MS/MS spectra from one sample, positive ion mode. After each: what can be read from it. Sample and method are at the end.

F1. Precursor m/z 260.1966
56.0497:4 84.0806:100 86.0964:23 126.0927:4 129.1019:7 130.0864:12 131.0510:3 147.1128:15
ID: Neutral formula C12H25N3O3 ([M+H]+); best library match H-Lys-Leu-OH, SMILES CC(C)CC(NC(=O)C(N)CCCCN)C(=O)O. Alternative with the same formula: Lysyl-Isoleucine (CCC(C)C(NC(=O)C(N)CCCCN)C(=O)O). Belongs to Carboxylic acids and derivatives. Retention 901 s. Collision energy 50.

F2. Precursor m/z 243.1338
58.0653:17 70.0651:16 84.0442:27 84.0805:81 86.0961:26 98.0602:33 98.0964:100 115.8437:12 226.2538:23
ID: Composition C11H19N2O4+; not identified further. Retention 900 s. Collision energy 50.

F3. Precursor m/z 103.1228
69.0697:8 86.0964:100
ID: Ion C5H15N2+, likely [M+H]+ of C5H14N2; structure open. Class: Organonitrogen compounds. Retention 897 s. Collision energy 50.
Ranked candidates for C5H14N2 [M+H]+: Cadaverine, NCCCCCN 8%; Dimethylaminopropylamine, CN(C)CCCN 6%; N-Isopropylethylenediamine, CC(C)NCCN 4%; N'-methyl-N'-propan-2-ylmethanediamine, CC(C)N(C)CN 4%; other 78%

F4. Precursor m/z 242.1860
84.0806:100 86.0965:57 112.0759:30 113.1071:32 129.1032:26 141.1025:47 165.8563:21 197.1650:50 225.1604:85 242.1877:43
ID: Fragments: 225.1604 C12H21N2O2+, 86.0965 C5H12N+, 84.0806 C5H10N+. Ion C12H24N3O2+, likely [M+H]+ of C12H23N3O2; structure open. Retention 895 s. Collision energy 50.
Ranked candidates for C12H23N3O2 [M+H]+: 3-(4-aminobutyl)-6-(2-methylpropyl)piperazine-2,5-dione, CC(C)CC1NC(=O)C(CCCCN)NC1=O 23%; 3-(4-aminobutyl)-6-[(2S)-butan-2-yl]piperazine-2,5-dione, CCC(C)C1NC(=O)C(CCCCN)NC1=O (in silico) 4%; other 73%

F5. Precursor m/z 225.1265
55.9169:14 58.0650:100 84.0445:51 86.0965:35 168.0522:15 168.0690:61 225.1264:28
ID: Fragments: 168.0690 C5H14NO3S+, 84.0445 C4H6NO+, 58.0650 C3H8N+. Composition C8H21N2O3S+; not identified further. Class: Organic sulfonic acids and derivatives. Retention 901 s. Collision energy 50.
Ranked candidates for C8H21N2O3S [M]+: 3-aminopropyl-dimethyl-(3-sulfopropyl)azanium, C[N+](C)(CCCN)CCCS(=O)(=O)O 30%; other 70%

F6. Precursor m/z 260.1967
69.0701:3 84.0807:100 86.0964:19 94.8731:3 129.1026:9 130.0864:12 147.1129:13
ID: Characteristic ions: 86.0964 leucine/isoleucine immonium. H-Lys-Leu-OH, C12H25N3O3, [M+H]+, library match (level 2). SMILES CC(C)CC(NC(=O)C(N)CCCCN)C(=O)O The isomer Lysyl-Isoleucine (CCC(C)C(NC(=O)C(N)CCCCN)C(=O)O) fits about as well. (Organic acids and derivatives / Carboxylic acids and derivatives). Retention 897 s. Collision energy 50.

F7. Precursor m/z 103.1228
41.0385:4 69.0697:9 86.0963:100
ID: Peaks explained: 86.0963 C5H12N+, 41.0385 C3H5+. C5H14N2, seen as [M+H]+; assigned to Cadaverine, NCCCCCN. Class: Organonitrogen compounds. Retention 901 s. Collision energy 50.
Ranked candidates for C5H14N2 [M+H]+: Cadaverine, NCCCCCN 91%; other 9%

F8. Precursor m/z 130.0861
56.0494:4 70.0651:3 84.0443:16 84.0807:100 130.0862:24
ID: Composition C6H12NO2+; not identified further. Class: Carboxylic acids and derivatives. Possibly formed in the source. Retention 897 s. Collision energy 50.

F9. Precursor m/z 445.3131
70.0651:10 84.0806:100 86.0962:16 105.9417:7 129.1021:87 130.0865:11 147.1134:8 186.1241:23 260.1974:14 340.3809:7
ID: Ion C20H41N6O5+, likely [M+H]+ of C20H40N6O5; structure open. Class: Polypeptides. Retention 899 s. Collision energy 50.
Ranked candidates for C20H40N6O5 [M+H]+: CC(C)CC(NC(=O)CNC(=O)C(N)CCCCN)C(=O)NC(CCCCN)C(=O)O (in silico) 6%; CC(C)CC(NC(=O)C(CCCCN)NC(=O)CN)C(=O)NC(CCCCN)C(=O)O (in silico) 5%; other 89%

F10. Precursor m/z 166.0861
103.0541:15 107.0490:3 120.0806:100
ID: C9H11NO2, seen as [M+H]+. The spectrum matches Phenylalanine, NC(Cc1ccccc1)C(=O)O (MSI level 2). Class: Organic acids and derivatives / Carboxylic acids and derivatives. Retention 899 s. Collision energy 50.

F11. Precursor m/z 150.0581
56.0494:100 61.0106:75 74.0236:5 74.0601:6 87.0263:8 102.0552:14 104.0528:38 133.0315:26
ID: Assigned ions: 133.0315 C5H9O2S+, 104.0528 C4H10NS+, 61.0106 C2H5S+, 56.0494 C3H6N+. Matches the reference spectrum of Methionine. Formula C5H11NO2S, ion [M+H]+, structure CSCCC(N)C(=O)O. Class: Organic acids and derivatives / Carboxylic acids and derivatives. Retention 897 s. Collision energy 50.

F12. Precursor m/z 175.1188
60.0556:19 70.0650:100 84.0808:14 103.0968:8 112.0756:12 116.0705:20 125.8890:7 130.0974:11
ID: Assigned ions: 130.0974 C5H12N3O+, 116.0705 C5H10NO2+, 84.0808 C5H10N+, 70.0650 C4H8N+. Composition C6H15N4O2+; not identified further. Class: Carboxylic acids and derivatives. Retention 901 s. Collision energy 50.

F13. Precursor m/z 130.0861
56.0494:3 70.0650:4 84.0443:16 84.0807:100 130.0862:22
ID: Composition C6H12NO2+; not identified further. Class: Carboxylic acids and derivatives. Possibly formed in the source. Retention 901 s. Collision energy 50.

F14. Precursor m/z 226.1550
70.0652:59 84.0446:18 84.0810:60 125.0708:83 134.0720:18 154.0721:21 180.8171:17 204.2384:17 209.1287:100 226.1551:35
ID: Ion C11H20N3O2+, likely [M+H]+ of C11H19N3O2; structure open. Class: Carboxylic acids and derivatives. Retention 900 s. Collision energy 50.
Ranked candidates for C11H19N3O2 [M+H]+: NCCCCC1NC(=O)C2CCCN2C1=O 30%; other 70%

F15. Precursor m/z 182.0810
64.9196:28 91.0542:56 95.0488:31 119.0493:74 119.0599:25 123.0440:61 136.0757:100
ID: The precursor loses CH2O2 (formic acid (or H2O + CO)) to 136.0757. Characteristic ions: 136.0757 tyrosine immonium, 91.0542 benzyl/tropylium. [M+H]+ of Tyrosine (C9H11NO3); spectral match. NC(Cc1ccc(O)cc1)C(=O)O. (Organic acids and derivatives / Carboxylic acids and derivatives). Retention 897 s. Collision energy 50.

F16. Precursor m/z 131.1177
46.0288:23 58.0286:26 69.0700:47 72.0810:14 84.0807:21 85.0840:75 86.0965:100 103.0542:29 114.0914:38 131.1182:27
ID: Fragment formulas: 114.0914 C6H12NO+, 86.0965 C5H12N+, 69.0700 C5H9+, 58.0286 C2H4NO+. Ion C6H15N2O+, likely [M+H]+ of C6H14N2O; structure open. Class: Carboxylic acids and derivatives. Retention 898 s. Collision energy 50.
Ranked candidates for C6H14N2O [M+H]+: N-(5-aminopentyl)formamide, NCCCCCNC=O 45%; other 55%

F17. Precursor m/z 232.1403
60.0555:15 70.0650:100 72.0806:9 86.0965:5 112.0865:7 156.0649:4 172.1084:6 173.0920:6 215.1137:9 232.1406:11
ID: Main product ions: 215.1137 C8H15N4O3+, 173.0920 C7H13N2O3+, 172.1084 C7H14N3O2+, 112.0865 C5H10N3+, 72.0806 C4H10N+, 70.0650 C4H8N+. Composition C8H18N5O3+; not identified further. Class: Carboxylic acids and derivatives. Retention 898 s. Collision energy 50.

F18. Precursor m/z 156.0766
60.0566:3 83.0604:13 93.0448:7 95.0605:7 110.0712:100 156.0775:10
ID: Composition C6H10N3O2+; not identified further. Class: Carboxylic acids and derivatives. Retention 897 s. Collision energy 50.

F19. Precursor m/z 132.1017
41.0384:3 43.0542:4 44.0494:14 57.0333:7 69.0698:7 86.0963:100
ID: Level 3: C6H13NO2 | [M+H]+ | Leucine or isomer | CC(C)CC(N)C(=O)O The spectrum does not separate it from Norleucine (CCCCC(N)C(=O)O). Class: Organic acids and derivatives > Carboxylic acids and derivatives. Retention 898 s. Collision energy 50.

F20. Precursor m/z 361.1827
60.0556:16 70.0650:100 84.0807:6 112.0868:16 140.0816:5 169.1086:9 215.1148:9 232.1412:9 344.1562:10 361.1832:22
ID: Main product ions: 344.1562 C13H22N5O6+, 169.1086 C7H13N4O+, 112.0868 C5H10N3+, 70.0650 C4H8N+. Ion C13H25N6O6+, likely [M+H]+ of C13H24N6O6; structure open. Retention 897 s. Collision energy 50.
Ranked candidates for C13H24N6O6 [M+H]+: Arg-Gly-Glu, NC(N)=NCCCC(N)C(=O)NCC(=O)NC(CCC(=O)O)C(=O)O 49%; other 51%

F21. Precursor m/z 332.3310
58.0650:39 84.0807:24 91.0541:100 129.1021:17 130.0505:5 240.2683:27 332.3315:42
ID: Main product ions: 240.2683 C16H34N+, 91.0541 C7H7+, 58.0650 C3H8N+. [M]+ of C23H42N: Benzyl-dimethyl-tetradecylammonium, CCCCCCCCCCCCCC[N+](C)(C)Cc1ccccc1, or an isomer much like it. Class: Benzene and substituted derivatives. Retention 898 s. Collision energy 50.
Ranked candidates for C23H42N [M]+: Benzyl-dimethyl-tetradecylammonium, CCCCCCCCCCCCCC[N+](C)(C)Cc1ccccc1 97%; other 3%

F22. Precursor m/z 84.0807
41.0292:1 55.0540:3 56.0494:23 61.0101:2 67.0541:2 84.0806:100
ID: Composition C5H10N+; not identified further. Possibly formed in the source. Retention 899 s. Collision energy 50.

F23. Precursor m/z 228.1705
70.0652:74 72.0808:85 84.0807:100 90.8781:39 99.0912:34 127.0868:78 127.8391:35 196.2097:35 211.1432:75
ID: Composition C11H22N3O2+; not identified further. Retention 901 s. Collision energy 50.

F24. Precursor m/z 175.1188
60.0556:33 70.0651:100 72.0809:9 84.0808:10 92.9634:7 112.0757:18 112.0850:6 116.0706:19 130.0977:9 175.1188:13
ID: Main product ions: 116.0706 C5H10NO2+, 72.0809 C4H10N+, 70.0651 C4H8N+. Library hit: Arginine; C6H14N4O2; [M+H]+; N=C(N)NCCCC(N)C(=O)O. (Organic acids and derivatives > Carboxylic acids and derivatives). Retention 897 s. Collision energy 50.

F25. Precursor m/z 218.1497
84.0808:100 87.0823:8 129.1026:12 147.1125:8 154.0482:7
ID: Assigned ions: 147.1125 C6H15N2O2+, 129.1026 C6H13N2O+, 84.0808 C5H10N+. Composition C9H20N3O3+; not identified further. Class: Carboxylic acids and derivatives. Retention 901 s. Collision energy 50.

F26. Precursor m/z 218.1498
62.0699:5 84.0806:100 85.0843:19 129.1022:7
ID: Fragments: 129.1022 C6H13N2O+, 84.0806 C5H10N+. Composition C9H20N3O3+; not identified further. Class: Carboxylic acids and derivatives. Retention 896 s. Collision energy 50.

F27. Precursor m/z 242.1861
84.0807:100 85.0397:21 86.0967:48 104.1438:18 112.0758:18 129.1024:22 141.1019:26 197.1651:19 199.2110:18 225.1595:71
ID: Ion C12H24N3O2+, likely [M+H]+ of C12H23N3O2; structure open. Retention 901 s. Collision energy 50.
Ranked candidates for C12H23N3O2 [M+H]+: 3-(4-aminobutyl)-6-(2-methylpropyl)piperazine-2,5-dione, CC(C)CC1NC(=O)C(CCCCN)NC1=O 23%; 3-(4-aminobutyl)-6-[(2S)-butan-2-yl]piperazine-2,5-dione, CCC(C)C1NC(=O)C(CCCCN)NC1=O (in silico) 4%; other 73%

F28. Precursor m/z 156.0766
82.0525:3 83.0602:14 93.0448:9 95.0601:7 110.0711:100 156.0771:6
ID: Assigned ions: 110.0711 C5H8N3+, 95.0601 C5H7N2+, 93.0448 C5H5N2+, 83.0602 C4H7N2+. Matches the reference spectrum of histidine. Formula C6H9N3O2, ion [M+H]+, structure c1ncc(CC(N)C(=O)O)[nH]1. Belongs to Organic acids and derivatives / Carboxylic acids and derivatives. Retention 901 s. Collision energy 50.

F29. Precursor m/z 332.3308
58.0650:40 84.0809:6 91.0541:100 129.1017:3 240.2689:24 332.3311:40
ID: Composition C23H42N+; not identified further. Class: Benzene and substituted derivatives. Retention 902 s. Collision energy 50.

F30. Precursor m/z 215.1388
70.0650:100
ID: Ion C10H19N2O3+, likely [M+H]+ of C10H18N2O3; structure open. Class: Carboxylic acids and derivatives. Retention 900 s. Collision energy 50.
Ranked candidates for C10H18N2O3 [M+H]+: H-Pro-Val-OH, CC(C)C(NC(=O)C1CCCN1)C(=O)O 15%; other 85%

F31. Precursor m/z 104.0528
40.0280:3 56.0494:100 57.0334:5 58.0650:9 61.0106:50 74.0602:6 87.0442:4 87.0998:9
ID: Composition C4H10NS+; not identified further. Possibly formed in the source. Retention 897 s. Collision energy 50.

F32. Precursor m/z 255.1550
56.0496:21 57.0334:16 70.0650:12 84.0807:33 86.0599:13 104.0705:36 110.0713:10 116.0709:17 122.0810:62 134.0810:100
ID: Fragment formulas: 134.0810 C5H12NO3+, 122.0810 C4H12NO3+, 104.0705 C4H10NO2+, 84.0807 C5H10N+. Ion C9H23N2O6+, likely [M+H]+ of C9H22N2O6; structure open. Retention 900 s. Collision energy 50.
Ranked candidates for C9H22N2O6 [M+H]+: OCC(CO)(CO)NCNC(CO)(CO)CO (in silico) 21%; other 79%

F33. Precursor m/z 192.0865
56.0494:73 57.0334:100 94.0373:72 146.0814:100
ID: Composition C7H14NO5+; not identified further. Retention 898 s. Collision energy 50.
Ranked candidates for C7H13NO5 [M+H]+: 4-amino-2-ethyl-2-hydroxypentanedioic acid, CCC(O)(CC(N)C(=O)O)C(=O)O 7%; 3,4-Dihydroxy-2-(hydroxymethyl)-1-pyrrolidineacetic acid, O=C(O)CN1CC(O)C(O)C1CO 6%; 3,4,5-trihydroxy-6-methylpiperidine-2-carboxylic acid, CC1NC(C(=O)O)C(O)C(O)C1O (in silico) 4%; other 83%

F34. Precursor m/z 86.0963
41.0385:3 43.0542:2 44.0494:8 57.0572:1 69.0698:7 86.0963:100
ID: Composition C5H12N+; not identified further. Retention 899 s. Collision energy 50.

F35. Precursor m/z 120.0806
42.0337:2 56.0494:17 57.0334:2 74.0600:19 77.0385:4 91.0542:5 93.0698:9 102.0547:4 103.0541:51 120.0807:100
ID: Main product ions: 103.0541 C8H7+, 93.0698 C7H9+, 91.0542 C7H7+, 56.0494 C3H6N+. Composition C8H10N+; not identified further. Possibly formed in the source. Retention 898 s. Collision energy 50.

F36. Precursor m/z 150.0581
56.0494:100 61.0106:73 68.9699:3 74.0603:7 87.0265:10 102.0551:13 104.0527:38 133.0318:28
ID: Neutral formula C5H11NO2S ([M+H]+); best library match Methionine, SMILES CSCCC(N)C(=O)O. Compound class: Organic acids and derivatives / Carboxylic acids and derivatives. Retention 902 s. Collision energy 50.

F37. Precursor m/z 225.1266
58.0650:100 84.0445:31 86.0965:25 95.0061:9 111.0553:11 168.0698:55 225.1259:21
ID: Composition C8H21N2O3S+; not identified further. Class: Organic sulfonic acids and derivatives. Retention 896 s. Collision energy 50.
Ranked candidates for C8H21N2O3S [M]+: 3-aminopropyl-dimethyl-(3-sulfopropyl)azanium, C[N+](C)(CCCN)CCCS(=O)(=O)O 30%; other 70%

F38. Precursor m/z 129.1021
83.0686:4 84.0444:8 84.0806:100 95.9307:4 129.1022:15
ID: Assigned ions: 84.0806 C5H10N+, 84.0444 C4H6NO+. Composition C6H13N2O+; not identified further. Possibly formed in the source. Retention 900 s. Collision energy 50.

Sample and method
Organism: Escherichia coli
Instrument: Thermo Orbitrap Exploris 240
Sample metadata: strain: clinical isolate; treatment: untreated growth control; time: 4 h; material: culture supernatant
Study: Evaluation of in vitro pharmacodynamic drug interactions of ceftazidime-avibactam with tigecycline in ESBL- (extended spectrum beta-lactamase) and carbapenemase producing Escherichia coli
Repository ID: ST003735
